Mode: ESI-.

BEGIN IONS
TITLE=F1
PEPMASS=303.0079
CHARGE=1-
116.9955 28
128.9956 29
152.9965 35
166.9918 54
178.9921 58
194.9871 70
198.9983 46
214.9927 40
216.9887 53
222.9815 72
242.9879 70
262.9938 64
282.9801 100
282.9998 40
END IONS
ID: No annotation. Eluted at 7.4 min. CE 35.

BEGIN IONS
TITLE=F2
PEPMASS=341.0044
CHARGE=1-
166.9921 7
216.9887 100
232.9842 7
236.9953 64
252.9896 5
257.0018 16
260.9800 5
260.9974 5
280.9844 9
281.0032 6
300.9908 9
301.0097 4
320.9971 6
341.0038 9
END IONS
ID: Not annotated. Eluted at 7.4 min. CE 35.

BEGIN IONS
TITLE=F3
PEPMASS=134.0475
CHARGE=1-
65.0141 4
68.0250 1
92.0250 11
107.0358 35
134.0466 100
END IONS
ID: Putatively Adenine (C5H5N5, [M-H]-): Nc1ncnc2[nH]cnc12. Belongs to Organoheterocyclic compounds / Imidazopyrimidines. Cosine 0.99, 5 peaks. Eluted at 7.4 min. CE 35.
Assigned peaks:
65.0141 C3HN2-
92.0250 C4H2N3-
107.0358 C4H3N4-
134.0466 precursor

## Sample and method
Organism or sample type: Homo sapiens
Mass spectrometer: Thermo Orbitrap Fusion Lumos Tribrid
Study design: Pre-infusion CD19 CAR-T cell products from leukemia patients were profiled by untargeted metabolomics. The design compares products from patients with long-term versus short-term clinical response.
Clinical group: leukemia
Material: pre-infusion CD19 CAR-T cells
Method: reversed-phase negative mode
Sample metadata: outcome: Long term responders; sample source: CAR-T cells
Project: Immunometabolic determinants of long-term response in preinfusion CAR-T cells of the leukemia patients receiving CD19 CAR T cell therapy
